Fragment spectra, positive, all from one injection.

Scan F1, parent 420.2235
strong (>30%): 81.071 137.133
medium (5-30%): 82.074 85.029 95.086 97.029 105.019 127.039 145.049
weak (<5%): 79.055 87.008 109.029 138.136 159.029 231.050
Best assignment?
C19H34NO9+; most likely C19H30O9 as [M+NH4]+. No structure assigned. Estimated probability 0.98. Eluted at 220 s.
Structure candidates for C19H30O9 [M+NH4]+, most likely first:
  C=CC(C)(CCC=C(C)C)OC1OC(COC(=O)CC(=O)O)C(O)C(O)C1O (0.44)
  CC(C)=CCCC(C)=CCOC1OC(COC(=O)CC(=O)O)C(O)C(O)C1O (0.33)
  none of these (0.23)

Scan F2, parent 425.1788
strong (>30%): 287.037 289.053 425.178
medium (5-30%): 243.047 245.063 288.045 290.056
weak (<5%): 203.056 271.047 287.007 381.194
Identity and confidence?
C19H30NaO9+; most likely C19H30O9 as [M+Na]+. No structure assigned. Estimated probability 0.98. Eluted at 220 s.
Structure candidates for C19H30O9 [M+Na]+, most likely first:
  C=CC(C)(CCC=C(C)C)OC1OC(COC(=O)CC(=O)O)C(O)C(O)C1O (0.49)
  CC(C)=CCCC(C)=CCOC1OC(COC(=O)CC(=O)O)C(O)C(O)C1O (0.18)
  none of these (0.33)

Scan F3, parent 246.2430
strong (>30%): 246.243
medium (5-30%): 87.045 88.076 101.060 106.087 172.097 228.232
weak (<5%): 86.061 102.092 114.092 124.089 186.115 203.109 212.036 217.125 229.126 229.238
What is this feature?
Fragment formulas: 228.232 C14H30NO+, 101.060 C5H9O2+, 87.045 C4H7O2+. Composition C14H32NO2+; not identified further. Estimated probability 0.97. Eluted at 224 s.

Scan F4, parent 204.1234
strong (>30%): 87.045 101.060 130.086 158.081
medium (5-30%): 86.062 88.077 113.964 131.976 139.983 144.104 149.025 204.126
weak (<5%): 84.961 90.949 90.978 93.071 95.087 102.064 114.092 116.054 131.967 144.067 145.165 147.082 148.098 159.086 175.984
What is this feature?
Composition C9H18NO4+; not identified further. Estimated probability 0.99. Eluted at 239 s.

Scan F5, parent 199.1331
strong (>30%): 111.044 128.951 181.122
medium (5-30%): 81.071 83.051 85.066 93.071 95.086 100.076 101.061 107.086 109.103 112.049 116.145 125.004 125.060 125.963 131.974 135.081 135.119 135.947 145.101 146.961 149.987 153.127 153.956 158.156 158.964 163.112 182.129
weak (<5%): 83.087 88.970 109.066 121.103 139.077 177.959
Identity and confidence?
C11H19O3+; most likely C11H18O3 as [M+H]+. No structure assigned. Estimated probability 0.98. Eluted at 244 s.

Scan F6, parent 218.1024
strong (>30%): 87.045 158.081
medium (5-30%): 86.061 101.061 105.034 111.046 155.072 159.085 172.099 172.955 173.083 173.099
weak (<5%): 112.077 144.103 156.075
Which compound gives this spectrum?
C9H16NO5+; most likely C9H15NO5 as [M+H]+. No structure assigned. Estimated probability 0.98. Eluted at 249 s.
Structure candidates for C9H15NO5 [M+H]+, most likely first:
  2-[2-acetyloxyethyl(formyl)amino]ethyl acetate, CC(=O)OCCN(C=O)CCOC(C)=O (0.11)
  none of these (0.89)

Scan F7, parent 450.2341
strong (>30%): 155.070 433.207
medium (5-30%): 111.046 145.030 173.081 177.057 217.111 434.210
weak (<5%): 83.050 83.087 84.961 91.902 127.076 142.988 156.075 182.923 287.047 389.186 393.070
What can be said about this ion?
Peaks explained: 433.207 C20H33O10+, 155.070 C8H11O3+. Composition C20H36NO10+; not identified further. Estimated probability 0.99. Eluted at 250 s.

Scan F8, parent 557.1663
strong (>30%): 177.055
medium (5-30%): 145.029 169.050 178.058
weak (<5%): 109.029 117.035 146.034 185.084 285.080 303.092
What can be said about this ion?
Composition C28H29O12+; not identified further. Estimated probability 0.91. Eluted at 252 s.

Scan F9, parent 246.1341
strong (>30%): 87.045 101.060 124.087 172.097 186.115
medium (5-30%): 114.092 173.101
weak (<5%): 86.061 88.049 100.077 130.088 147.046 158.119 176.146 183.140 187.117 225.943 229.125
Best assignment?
Main product ions: 172.097 C8H14NO3+, 101.060 C5H9O2+, 87.045 C4H7O2+. C11H20NO5+; most likely C11H19NO5 as [M+H]+. No structure assigned. Likely class: Carboxylic acids and derivatives. Estimated probability 0.91. Eluted at 258 s.
Structure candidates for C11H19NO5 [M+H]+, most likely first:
  CCC(=O)OCCN(CCOC(C)=O)C(C)=O (in silico) (0.14)
  CCC(=O)N(CCOC(C)=O)CCOC(C)=O (in silico) (0.05)
  none of these (0.81)

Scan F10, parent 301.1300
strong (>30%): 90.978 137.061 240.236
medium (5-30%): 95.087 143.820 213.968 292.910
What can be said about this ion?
No annotation. Eluted at 263 s.

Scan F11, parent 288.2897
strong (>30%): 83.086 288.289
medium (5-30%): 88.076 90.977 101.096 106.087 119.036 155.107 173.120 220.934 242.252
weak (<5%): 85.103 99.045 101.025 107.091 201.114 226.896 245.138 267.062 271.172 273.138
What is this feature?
Main product ions: 101.096 C6H13O+, 83.086 C6H11+. Composition C17H38NO2+; not identified further. Estimated probability 0.97. Eluted at 268 s.

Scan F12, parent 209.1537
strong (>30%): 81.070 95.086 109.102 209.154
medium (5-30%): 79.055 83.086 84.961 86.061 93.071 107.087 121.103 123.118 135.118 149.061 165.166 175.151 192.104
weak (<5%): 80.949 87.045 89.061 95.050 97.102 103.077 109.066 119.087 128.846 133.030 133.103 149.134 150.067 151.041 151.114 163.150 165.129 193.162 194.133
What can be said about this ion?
Fragments: 109.102 C8H13+, 109.066 C7H9O+, 95.086 C7H11+, 83.086 C6H11+, 81.070 C6H9+, 79.055 C6H7+. Composition C13H21O2+; not identified further. Estimated probability 0.94. Eluted at 272 s.

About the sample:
Species: Zea mays
Mass spectrometer: Q-Exactive
Method: Q-Exactive LC-MS/MS
Data set: 3D-Maize I
Keywords: Maize, Metabolomics, LC-MS/MS
